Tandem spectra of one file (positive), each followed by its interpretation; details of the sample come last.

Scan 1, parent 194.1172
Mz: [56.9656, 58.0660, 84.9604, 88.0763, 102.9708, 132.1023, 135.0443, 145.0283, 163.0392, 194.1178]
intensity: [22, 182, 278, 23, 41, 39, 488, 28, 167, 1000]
ion: [null, "C3H8N+", null, "C4H10NO+", null, null, "C8H7O2+ loss of C3H9N", null, null, "precursor"]
Annotation: The ion is C11H16NO2+.
Candidates for C11H16NO2 [M]+, with the chance of each: (4-carboxyphenyl)methyl-trimethylazanium, C[N+](C)(C)Cc1ccc(C(=O)O)cc1 0.52; (3-carboxyphenyl)methyl-trimethylazanium, C[N+](C)(C)Cc1cccc(C(=O)O)c1 0.05; none of these 0.43

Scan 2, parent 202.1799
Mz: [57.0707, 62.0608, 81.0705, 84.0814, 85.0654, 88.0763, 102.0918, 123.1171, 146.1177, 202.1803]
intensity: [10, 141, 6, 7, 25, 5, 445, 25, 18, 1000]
ion: [null, "C2H8NO+", "C6H9+", "C5H10N+ tetrahydropyridinium (piperidine type)", "C5H9O+", "C4H10NO+", "C5H12NO+", "C9H15+ loss of C2H9NO2", "C7H16NO2+ loss of C4H8", "precursor"]
Annotation: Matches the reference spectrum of 4-Hydroxy-1-(2-hydroxyethyl)-2,2,6,6-tetramethylpiperidine. Formula C11H23NO2, ion [M+H]+, structure CC1(C)CC(O)CC(C)(C)N1CCO. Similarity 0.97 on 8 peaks.

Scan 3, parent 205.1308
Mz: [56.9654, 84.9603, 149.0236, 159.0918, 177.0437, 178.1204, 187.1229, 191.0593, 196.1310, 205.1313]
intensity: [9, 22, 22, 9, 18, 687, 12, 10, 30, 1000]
ion: [null, null, null, null, null, "C9H17NNaO+ loss of HCN", null, null, null, "precursor"]
Annotation: The ion is C10H18N2NaO+.

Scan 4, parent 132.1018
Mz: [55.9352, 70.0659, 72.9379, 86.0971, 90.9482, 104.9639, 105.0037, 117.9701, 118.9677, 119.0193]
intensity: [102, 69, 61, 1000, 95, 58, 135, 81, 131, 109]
ion: [null, "C4H8N+ loss of C2H6O2", null, "C5H12N+ loss of CH2O2", null, null, null, null, null, null]
Annotation: Ion C6H14NO2+, likely [M+H]+ of C6H13NO2; structure open.
Candidates for C6H13NO2 [M+H]+, with the chance of each: Isoleucine, CCC(C)C(N)C(=O)O 0.07; Leucine, CC(C)CC(N)C(=O)O 0.05; none of these 0.88

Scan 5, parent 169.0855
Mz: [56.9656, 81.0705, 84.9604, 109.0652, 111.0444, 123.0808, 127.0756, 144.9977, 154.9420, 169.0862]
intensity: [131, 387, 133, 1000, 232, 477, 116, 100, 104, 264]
ion: [null, "C6H9+ loss of C3H4O3", null, "C7H9O+ loss of C2H4O2", "C6H7O2+ loss of C3H6O", "C8H11O+ loss of CH2O2", "C7H11O2+ loss of C2H2O", null, null, "precursor"]
Annotation: Ion C9H13O3+, likely [M+H]+ of C9H12O3; structure open.
Candidates for C9H12O3 [M+H]+, with the chance of each: 3-methyl-2-(3-oxobutyl)-2H-furan-5-one, CC(=O)CCC1OC(=O)C=C1C 0.18; 3,5-dimethyl-5-(2-oxopropyl)furan-2-one, CC(=O)CC1(C)C=C(C)C(=O)O1 0.14; CC(=O)CCC1=C(C)COC1=O (in silico) 0.07; CC(=O)CC1OC(=O)C(C)=C1C (in silico) 0.03; none of these 0.58

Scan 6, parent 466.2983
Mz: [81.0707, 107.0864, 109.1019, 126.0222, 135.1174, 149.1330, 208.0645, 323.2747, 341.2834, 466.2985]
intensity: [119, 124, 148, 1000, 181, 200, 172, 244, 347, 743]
ion: ["C6H9+", "C8H11+", "C8H13+", "C2H8NO3S+", "C10H15+", "C11H17+", "C7H14NO4S+", "C24H35+", null, "precursor"]
Annotation: Taurolithocholic acid, CC(CCC(=O)NCCS(=O)(=O)O)C1CCC2C3CCC4CC(O)CCC4(C)C3CCC12C or a close isomer (C26H45NO5S, [M+H-H2O]+).
Candidates for C26H45NO5S [M+H-H2O]+, with the chance of each: Taurolithocholic acid, CC(CCC(=O)NCCS(=O)(=O)O)C1CCC2C3CCC4CC(O)CCC4(C)C3CCC12C 0.43; CC(CCC(=O)NCCS(=O)(=O)O)C1CCC2C3CCC4CC(O)CCC4(C)C3CC(C)C12 0.05; none of these 0.52

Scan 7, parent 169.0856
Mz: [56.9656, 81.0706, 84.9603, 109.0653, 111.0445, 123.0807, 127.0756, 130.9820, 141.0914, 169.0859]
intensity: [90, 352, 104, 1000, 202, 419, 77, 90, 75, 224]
ion: [null, "C6H9+ loss of C3H4O3", null, "C7H9O+ loss of C2H4O2", "C6H7O2+ loss of C3H6O", "C8H11O+ loss of CH2O2", "C7H11O2+ loss of C2H2O", null, "C8H13O2+ loss of CO", "precursor"]
Annotation: Ion C9H13O3+, likely [M+H]+ of C9H12O3; structure open.
Candidates for C9H12O3 [M+H]+, with the chance of each: 3-methyl-2-(3-oxobutyl)-2H-furan-5-one, CC(=O)CCC1OC(=O)C=C1C 0.18; 3,5-dimethyl-5-(2-oxopropyl)furan-2-one, CC(=O)CC1(C)C=C(C)C(=O)O1 0.14; CC(=O)CCC1=C(C)COC1=O (in silico) 0.07; CC(=O)CC1OC(=O)C(C)=C1C (in silico) 0.03; none of these 0.58

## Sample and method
Mass spectrometer: Q Exactive
Preparation in this study: Chemical standards in plate wells, analysed by LC-MS/MS on a Q Exactive.
Sample: method: Q Exactive, re-run after instrument repair; material: chemical standards (plate 2); run type: standard
Dataset: MSMS-Chooser - GNPS00002 CORRECT
Repository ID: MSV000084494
